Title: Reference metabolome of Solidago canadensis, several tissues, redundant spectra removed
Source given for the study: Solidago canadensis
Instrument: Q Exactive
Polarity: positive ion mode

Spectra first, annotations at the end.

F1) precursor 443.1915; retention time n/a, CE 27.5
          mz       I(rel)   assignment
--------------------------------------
     67.0551            6      C5H7+
     69.0343            5     C4H5O+
     71.0500            3
     79.0549            4
     81.0341            5     C5H5O+
     81.0706           10      C6H9+
     83.0499            4     C5H7O+
     85.0291           11    C4H5O2+
     87.0081            3
     91.0549            8      C7H7+
     93.0705           10      C7H9+
     95.0498            4
     95.0860            4
     97.0289            2
    105.0186            2
    105.0704            7      C8H9+
    107.0860            9     C8H11+
    109.0288            4    C6H5O2+
    109.0653            3
    113.0601            9    C6H9O2+
    117.0702            6      C9H9+
    119.0857            4     C9H11+
    121.1015            2
    127.0393            7    C6H7O3+
    131.0857            4    C10H11+
    133.1015           12    C10H13+
    135.1170            5    C10H15+
    147.1169           10    C11H15+
    149.0964            8   C10H13O+
    149.1326           47    C11H17+
    159.0289            2
    159.1169           12    C12H15+
    165.1278            8   C11H17O+
    177.1275           19   C12H17O+
    195.1382          100  C12H19O2+
F2) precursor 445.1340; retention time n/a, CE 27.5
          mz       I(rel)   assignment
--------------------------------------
     69.0343            3
     71.0499            3
     81.0342            3
     85.0291            6    C4H5O2+
     97.0290            2
    109.0287            3
    113.0600            4
    123.0443           27    C7H7O2+
    127.0392            7    C6H7O3+
    139.0390            4
    151.0754           12   C9H11O2+
    155.0340            5    C7H7O4+
    179.0703           27  C10H11O3+
    197.0809          100  C10H13O4+
F3) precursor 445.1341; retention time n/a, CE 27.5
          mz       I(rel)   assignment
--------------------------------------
     69.0343            2
     71.0500            3
     81.0341            3
     85.0290            5    C4H5O2+
     95.0497            2
     97.0289            2
    109.0285            2
    113.0600            4
    123.0442           25    C7H7O2+
    127.0390            7    C6H7O3+
    139.0389            3
    151.0754           11   C9H11O2+
    155.0338            5    C7H7O4+
    159.0287            2
    179.0702           23  C10H11O3+
    197.0808          100  C10H13O4+
F4) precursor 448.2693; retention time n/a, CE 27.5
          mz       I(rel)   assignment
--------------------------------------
     55.0551           39      C4H7+
     83.0498          100     C5H7O+
    331.1904            6 C20H27O4+ (loss of C5H11NO2)
    358.1640            4
    413.2308            2
F5) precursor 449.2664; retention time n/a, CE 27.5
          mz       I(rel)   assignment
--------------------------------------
     55.0551           22      C4H7+
     57.0344           27     C3H5O+
     57.0707           16      C4H9+
     67.0550           42      C5H7+
     69.0707           23      C5H9+
     71.0863           11     C5H11+
     79.0550           12      C6H7+
     81.0706           47      C6H9+
     83.0863           17     C6H11+
     85.1018            6     C6H13+
     91.0548            8      C7H7+
     93.0706           17      C7H9+
     95.0860           47     C7H11+
     97.1018            7     C7H13+
     98.9847           26     H4O4P+
    105.0707            5      C8H9+
    107.0860            7     C8H11+
    109.1014           15     C8H13+
    113.0002          100    CH6O4P+
    119.0860            6     C9H11+
    121.1013            6     C9H13+
    123.1170            6     C9H15+
    133.1012            6    C10H13+
    135.1170            4    C10H15+
    137.0000           19   C3H6O4P+
    137.1324            5    C10H17+
    147.1171            4
    155.0106           24   C3H8O5P+
    169.0261           65  C4H10O5P+
    187.0366            6  C4H12O6P+
    211.0364            5  C6H12O6P+
    245.2262            3
    263.2365            8
    313.2735           18 C19H37O3+ (loss of C3H5O4P)
    337.2737          100 C21H37O3+ (loss of CH5O4P)
    449.2656           31  precursor
F6) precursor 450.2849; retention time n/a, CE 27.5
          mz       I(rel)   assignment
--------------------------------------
     55.0550           13      C4H7+
     59.0499           10     C3H7O+
     67.0551           18      C5H7+
     81.0704           21      C6H9+
     83.0497           14     C5H7O+
     91.0548           18      C7H7+
     93.0704           16      C7H9+
     95.0859           31     C7H11+
    105.0704           24      C8H9+
    107.0860           30     C8H11+
    109.1015           27     C8H13+
    111.0445           18    C6H7O2+
    117.0699            9      C9H9+
    119.0858           46     C9H11+
    121.1015           25     C9H13+
    131.0858           10    C10H11+
    133.1011           27    C10H13+
    135.1172            9    C10H15+
    143.0855           11    C11H11+
    145.1011           30    C11H13+
    147.1170           20    C11H15+
    157.1008           17    C12H13+
    159.1166           23    C12H15+
    161.1326           10    C12H17+
    171.1169           17    C13H15+
    173.1323            9    C13H17+
    183.1168           11    C14H15+
    185.1329           11    C14H17+
    197.1331           16    C15H17+
    239.1795           11    C18H23+
    257.1907            8 C18H25O+ (loss of C7H15NO5)
    275.2012           22 C18H27O2+ (loss of C7H13NO4)
    281.1900            9
    299.2004           59 C20H27O2+ (loss of C5H13NO4)
    317.2110          100 C20H29O3+ (loss of C5H11NO3)
    450.2812            9  precursor
F7) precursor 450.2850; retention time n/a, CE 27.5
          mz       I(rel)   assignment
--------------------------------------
     59.0501           11     C3H7O+
     67.0552           25      C5H7+
     79.0549           16      C6H7+
     81.0705           28      C6H9+
     91.0548           20      C7H7+
     93.0704           24      C7H9+
     95.0860           46     C7H11+
    105.0703           36      C8H9+
    107.0859           36     C8H11+
    109.1015           37     C8H13+
    111.0444           18    C6H7O2+
    117.0700           11      C9H9+
    119.0859           70     C9H11+
    121.1013           32     C9H13+
    131.0859           17    C10H11+
    133.1013           41    C10H13+
    135.1168           15    C10H15+
    143.0857           11    C11H11+
    145.1011           31    C11H13+
    147.1170           32    C11H15+
    157.1013           24    C12H13+
    159.1169           33    C12H15+
    161.1323           19    C12H17+
    169.1011           11    C13H13+
    171.1174           17    C13H15+
    173.1325           16    C13H17+
    183.1172           11    C14H15+
    187.1478           16    C14H19+
    197.1328           18    C15H17+
    199.1480           16    C15H19+
    239.1796           11    C18H23+
    243.1384           13  C16H19O2+
    257.1908           14 C18H25O+ (loss of C7H15NO5)
    275.2007           30 C18H27O2+ (loss of C7H13NO4)
    299.2006           69 C20H27O2+ (loss of C5H13NO4)
    317.2112          100 C20H29O3+ (loss of C5H11NO3)
F8) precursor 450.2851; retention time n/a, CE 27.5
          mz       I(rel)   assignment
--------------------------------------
     55.0551           22      C4H7+
     67.0550           19      C5H7+
     69.0706           13      C5H9+
     79.0547           13      C6H7+
     81.0706           21      C6H9+
     83.0498           19     C5H7O+
     83.0863           10     C6H11+
     91.0548           14      C7H7+
     93.0705           30      C7H9+
     95.0861           54     C7H11+
    105.0703           26      C8H9+
    107.0859           31     C8H11+
    109.1015           43     C8H13+
    111.0443           10    C6H7O2+
    119.0857           49     C9H11+
    121.1014           37     C9H13+
    123.1169           13     C9H15+
    131.0859           12    C10H11+
    133.1013           35    C10H13+
    135.1168           23    C10H15+
    143.0855            8    C11H11+
    145.1011           25    C11H13+
    147.1170           19    C11H15+
    157.1013           13    C12H13+
    159.1170           19    C12H15+
    161.1326           15    C12H17+
    171.1166           10    C13H15+
    173.1324           11    C13H17+
    187.1480           24    C14H19+
    189.1637           31    C14H21+
    191.1796          100    C14H23+
    205.1595           13   C14H21O+
    299.1994           29
    315.1960           11 C20H27O3+ (loss of C5H13NO3)
    317.2109           68 C20H29O3+ (loss of C5H11NO3)
    333.2054           13
F9) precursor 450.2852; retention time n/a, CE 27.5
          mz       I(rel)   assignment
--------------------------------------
     55.0552           12      C4H7+
     67.0551           30      C5H7+
     69.0707           15      C5H9+
     70.8921           27
     79.0549           29      C6H7+
     81.0705           32      C6H9+
     83.0499           13     C5H7O+
     91.0549           24      C7H7+
     93.0705           37      C7H9+
     95.0861           39     C7H11+
     97.0653           19     C6H9O+
    105.0701           38      C8H9+
    107.0862           49     C8H11+
    109.1014           36     C8H13+
    111.0441           20    C6H7O2+
    117.0698           14      C9H9+
    119.0855           46     C9H11+
    121.1013           26     C9H13+
    123.1175           12     C9H15+
    133.1016           44    C10H13+
    135.1168           16    C10H15+
    145.1012           28    C11H13+
    147.1168           25    C11H15+
    157.1012           14    C12H13+
    159.1166           23    C12H15+
    163.0393           13    C9H7O3+
    171.1166           18    C13H15+
    197.1321           13    C15H17+
    199.1486           12    C15H19+
    205.1586           13   C14H21O+
    211.1494           13    C16H19+
    257.1913           14 C18H25O+ (loss of C7H15NO5)
    275.2007           13 C18H27O2+ (loss of C7H13NO4)
    299.2022           52 C20H27O2+ (loss of C5H13NO4)
    306.1530           12
    317.2109          100 C20H29O3+ (loss of C5H11NO3)
F10) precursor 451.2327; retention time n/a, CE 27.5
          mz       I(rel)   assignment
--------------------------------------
     67.0551           26      C5H7+
     69.0343           44     C4H5O+
     79.0549           26      C6H7+
     81.0342           22     C5H5O+
     81.0706           52      C6H9+
     85.0291           53    C4H5O2+
     91.0548           28      C7H7+
     93.0704           53      C7H9+
     95.0496           23     C6H7O+
     95.0860          100     C7H11+
     97.0288           29    C5H5O2+
     97.0652           20     C6H9O+
    105.0703           67      C8H9+
    107.0860           46     C8H11+
    109.1016           27     C8H13+
    119.0858           62     C9H11+
    121.1015           48     C9H13+
    131.0856           20    C10H11+
    133.1014           33    C10H13+
    143.0858           20    C11H11+
    145.1012           42    C11H13+
    147.1169           48    C11H15+
    151.0754           46   C9H11O2+
    157.1014           32    C12H13+
    159.1168           26    C12H15+
    171.1168           19    C13H15+
    187.1483           20    C14H19+
    189.1638           62    C14H21+
    201.1639           25    C15H21+
    213.1639           55    C16H21+
    215.1796           40    C16H23+
    311.2000           31
    329.2106           23
    415.2115           23 C24H31O6+ (loss of 2 H2O)
    433.2217           34 C24H33O7+ (loss of H2O)
    451.2312           30  precursor
F11) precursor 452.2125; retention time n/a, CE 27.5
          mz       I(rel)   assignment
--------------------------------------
     53.0396            2
     69.0343            3
     71.0499           12     C4H7O+
     79.0549           15      C6H7+
     81.0343            2
     81.0706           99      C6H9+
     83.0498            6     C5H7O+
     85.0290            7    C4H5O2+
     87.0082            3
     97.0289            4    C5H5O2+
    105.0185            3
    107.0860            2
    109.0287            3
    109.1016            3
    123.1171            5     C9H15+
    127.0392           40    C6H7O3+
    128.0426           14
    139.1115            3
    145.0495            2
    151.1120            5   C10H15O+
    163.0391           12    C9H7O3+
    164.0423           11
    169.1224          100  C10H17O2+
    187.1331           12  C10H19O3+
    326.0954            3
F12) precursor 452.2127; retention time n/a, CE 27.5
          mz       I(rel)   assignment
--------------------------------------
     59.0501           15     C3H7O+
     69.0343           24     C4H5O+
     71.0500            8     C4H7O+
     81.0342           19     C5H5O+
     81.0706           28      C6H9+
     85.0291           54    C4H5O2+
     87.0083           22    C3H3O3+
     87.0447           10    C4H7O2+
     91.0548           16      C7H7+
     93.0704           69      C7H9+
     97.0289           20    C5H5O2+
     99.0445            8    C5H7O2+
    105.0186           20    C3H5O4+
    105.0702           14      C8H9+
    107.0859           11     C8H11+
    109.0288           17    C6H5O2+
    109.1015            7     C8H13+
    111.0808           59    C7H11O+
    121.1017            8     C9H13+
    123.1171           22     C9H15+
    127.0392           80    C6H7O3+
    128.0424           19
    133.1014           21    C10H13+
    135.0441           12    C8H7O2+
    145.0284            7    C9H5O2+
    145.0495           11    C6H9O4+
    151.1119           67   C10H15O+
    159.0288            8    C6H7O5+
    163.0391          100    C9H7O3+
    164.0424           60
    169.1224           86  C10H17O2+
    187.1329           50  C10H19O3+
    231.0500            8   C9H11O7+
    288.0584           10
    289.0594            7
    290.0634           11 C11H14O9+•

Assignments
F1 (443.1915): Ion C21H31O10+, likely [M+H]+ of C21H30O10; structure open.
F2 (445.1340): Ion C19H25O12+, likely [M+H]+ of C19H24O12; structure open. Likely class: Organooxygen compounds.
F3 (445.1341): Ion C19H25O12+, likely [M+H]+ of C19H24O12; structure open. Likely class: Organooxygen compounds.
F4 (448.2693): Ion C25H38NO6+, likely [M+NH4]+ of C25H34O6; structure open.
F5 (449.2664): Ion C22H42O7P+, likely [M+H]+ of C22H41O7P; structure open. Likely class: Glycerophospholipids.
Structure candidates for C22H41O7P [M+H]+, most likely first: CCCCCC=CCC=CCCCCCCCC(=O)OCC(O)COP(=O)(O)OC: 44%; CCCCCC=CCC=CCCCCCCCC(=O)OC(CO)COP(=O)(O)OC (in silico): 5%; none of these: 51%
F6 (450.2849): Ion C25H40NO6+, likely [M+NH4]+ of C25H36O6; structure open. Likely class: Prenol lipids.
F7 (450.2850): Ion C25H40NO6+, likely [M+NH4]+ of C25H36O6; structure open. Likely class: Prenol lipids.
F8 (450.2851): Ion C25H40NO6+, likely [M+NH4]+ of C25H36O6; structure open. Likely class: Prenol lipids.
F9 (450.2852): Ion C25H40NO6+, likely [M+NH4]+ of C25H36O6; structure open. Likely class: Prenol lipids.
F10 (451.2327): The ion is C24H35O8+.
F11 (452.2125): Ion C19H34NO11+, likely [M+NH4]+ of C19H30O11; structure open.
F12 (452.2127): Ion C19H34NO11+, likely [M+NH4]+ of C19H30O11; structure open.
